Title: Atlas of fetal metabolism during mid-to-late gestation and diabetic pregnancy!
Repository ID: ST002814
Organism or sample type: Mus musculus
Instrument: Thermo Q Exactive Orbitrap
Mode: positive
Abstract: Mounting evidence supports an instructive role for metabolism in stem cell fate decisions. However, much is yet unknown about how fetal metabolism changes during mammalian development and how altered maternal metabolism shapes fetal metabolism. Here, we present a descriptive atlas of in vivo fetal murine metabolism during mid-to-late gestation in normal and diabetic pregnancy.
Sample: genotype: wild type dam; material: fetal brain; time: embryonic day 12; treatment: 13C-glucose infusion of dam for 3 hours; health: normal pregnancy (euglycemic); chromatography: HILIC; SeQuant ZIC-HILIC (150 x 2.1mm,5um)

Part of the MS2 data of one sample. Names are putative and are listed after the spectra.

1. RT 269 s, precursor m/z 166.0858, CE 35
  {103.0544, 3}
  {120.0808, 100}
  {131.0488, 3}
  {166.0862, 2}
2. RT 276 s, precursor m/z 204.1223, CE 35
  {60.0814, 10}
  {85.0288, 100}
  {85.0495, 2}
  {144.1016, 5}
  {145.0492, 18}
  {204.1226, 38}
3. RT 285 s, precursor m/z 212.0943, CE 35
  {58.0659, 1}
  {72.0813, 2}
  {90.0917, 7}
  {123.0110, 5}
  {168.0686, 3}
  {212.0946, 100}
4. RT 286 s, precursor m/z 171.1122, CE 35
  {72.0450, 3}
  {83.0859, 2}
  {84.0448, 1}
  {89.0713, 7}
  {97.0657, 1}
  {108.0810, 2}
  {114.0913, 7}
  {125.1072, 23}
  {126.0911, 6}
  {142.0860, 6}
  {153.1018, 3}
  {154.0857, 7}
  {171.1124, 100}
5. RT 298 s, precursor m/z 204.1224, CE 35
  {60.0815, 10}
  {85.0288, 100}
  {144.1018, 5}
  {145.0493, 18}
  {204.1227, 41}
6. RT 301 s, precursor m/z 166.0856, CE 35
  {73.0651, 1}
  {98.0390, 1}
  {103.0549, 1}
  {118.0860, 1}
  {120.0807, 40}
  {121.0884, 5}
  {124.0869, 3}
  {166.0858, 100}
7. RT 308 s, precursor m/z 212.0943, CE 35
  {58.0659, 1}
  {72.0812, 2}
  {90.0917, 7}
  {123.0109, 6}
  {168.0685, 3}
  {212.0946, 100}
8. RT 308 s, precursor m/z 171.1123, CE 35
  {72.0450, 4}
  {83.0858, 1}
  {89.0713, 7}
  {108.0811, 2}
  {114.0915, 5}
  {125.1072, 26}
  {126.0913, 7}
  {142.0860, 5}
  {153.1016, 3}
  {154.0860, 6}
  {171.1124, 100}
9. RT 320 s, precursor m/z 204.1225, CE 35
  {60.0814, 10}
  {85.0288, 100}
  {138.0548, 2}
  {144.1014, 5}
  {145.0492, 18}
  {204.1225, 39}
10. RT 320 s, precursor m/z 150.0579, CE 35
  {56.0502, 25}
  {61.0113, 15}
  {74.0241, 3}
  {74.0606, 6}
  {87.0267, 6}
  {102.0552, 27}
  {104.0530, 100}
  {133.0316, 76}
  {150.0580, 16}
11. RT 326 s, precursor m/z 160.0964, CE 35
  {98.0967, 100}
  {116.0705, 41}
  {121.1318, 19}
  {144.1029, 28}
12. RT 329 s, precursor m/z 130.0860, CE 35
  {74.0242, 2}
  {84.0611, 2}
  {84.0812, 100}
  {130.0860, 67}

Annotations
1 (166.0858): Best structure, with high confidence: Phenylalanine, NC(Cc1ccccc1)C(=O)O (C9H11NO2, [M+H]+). Class: Carboxylic acids and derivatives. (p = 0.94).
Peak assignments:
120.0808 C8H10N+ phenylalanine immonium
166.0862 C9H12NO2+ (precursor)
Candidates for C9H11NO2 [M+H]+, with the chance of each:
Phenylalanine, NC(Cc1ccccc1)C(=O)O, p=0.94
not listed, p=0.06
2 (204.1223): Ion formula C9H18NO4+; adduct and structure open. Class: Carboxylic acids and derivatives.
Peak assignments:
60.0814 C3H10N+
85.0288 C4H5O2+
144.1016 C7H14NO2+
145.0492 C6H9O4+
204.1226 C9H18NO4+ (precursor)
3 (212.0943): Ion formula C7H18NO4S+; adduct and structure open.
Peak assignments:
58.0659 C3H8N+
72.0813 C4H10N+
90.0917 C4H12NO+
123.0110 C3H7O3S+
168.0686 C5H14NO3S+
212.0946 C7H18NO4S+ (precursor)
4 (171.1122): Ion formula C8H15N2O2+; adduct and structure open.
Peak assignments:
72.0450 C3H6NO+
83.0859 C6H11+
89.0713 C3H9N2O+
108.0810 C7H10N+
114.0913 C6H12NO+
125.1072 C7H13N2+
126.0911 C7H12NO+
142.0860 C7H12NO2+
153.1018 C8H13N2O+
154.0857 C8H12NO2+
171.1124 C8H15N2O2+ (precursor)
Candidates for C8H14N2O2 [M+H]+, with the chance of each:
1,5-diazecane-2,6-dione, O=C1CCCCNC(=O)CCN1, p=0.10
not listed, p=0.90
5 (204.1224): Ion formula C9H18NO4+; adduct and structure open. (p = 1.00).
Peak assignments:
60.0815 C3H10N+
85.0288 C4H5O2+
144.1018 C7H14NO2+
145.0493 C6H9O4+
204.1227 C9H18NO4+ (precursor)
6 (166.0856): Best structure, with high confidence: Phenylalanine, NC(Cc1ccccc1)C(=O)O (C9H11NO2, [M+H]+). (p = 0.91).
Peak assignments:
120.0807 C8H10N+ phenylalanine immonium
121.0884 C8H11N+•
166.0858 C9H12NO2+ (precursor)
Candidates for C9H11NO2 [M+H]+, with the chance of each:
Phenylalanine, NC(Cc1ccccc1)C(=O)O, p=0.91
not listed, p=0.09
7 (212.0943): Ion formula C7H18NO4S+; adduct and structure open. (p = 1.00).
Peak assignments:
58.0659 C3H8N+
72.0812 C4H10N+
90.0917 C4H12NO+
123.0109 C3H7O3S+
168.0685 C5H14NO3S+
212.0946 C7H18NO4S+ (precursor)
8 (171.1123): Ion formula C8H15N2O2+; adduct and structure open. (p = 0.99).
Peak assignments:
72.0450 C3H6NO+
83.0858 C6H11+
89.0713 C3H9N2O+
108.0811 C7H10N+
114.0915 C6H12NO+
125.1072 C7H13N2+
126.0913 C7H12NO+
142.0860 C7H12NO2+
153.1016 C8H13N2O+
154.0860 C8H12NO2+
171.1124 C8H15N2O2+ (precursor)
Candidates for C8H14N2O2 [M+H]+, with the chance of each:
1,5-diazecane-2,6-dione, O=C1CCCCNC(=O)CCN1, p=0.10
not listed, p=0.90
9 (204.1225): Ion formula C9H18NO4+; adduct and structure open. (p = 1.00).
Peak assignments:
60.0814 C3H10N+
85.0288 C4H5O2+
144.1014 C7H14NO2+
145.0492 C6H9O4+
204.1225 C9H18NO4+ (precursor)
10 (150.0579): Level 2: Methionine | C5H11NO2S | [M+H]+ | CSCCC(N)C(=O)O Regioisomers cannot be ruled out by MS2.
Peak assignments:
56.0502 C3H6N+
61.0113 C2H5S+
74.0241 C2H4NO2+
74.0606 C3H8NO+
87.0267 C4H7S+
102.0552 C4H8NO2+
104.0530 C4H10NS+
133.0316 C5H9O2S+
150.0580 C5H12NO2S+ (precursor)
11 (160.0964): Ion formula C7H14NO3+; adduct and structure open. (p = 0.94).
Peak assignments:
98.0967 C6H12N+
116.0705 C5H10NO2+
12 (130.0860): Ion formula C6H12NO2+; adduct and structure open. (p = 1.00).
Peak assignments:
84.0812 C5H10N+
130.0860 C6H12NO2+ (precursor)
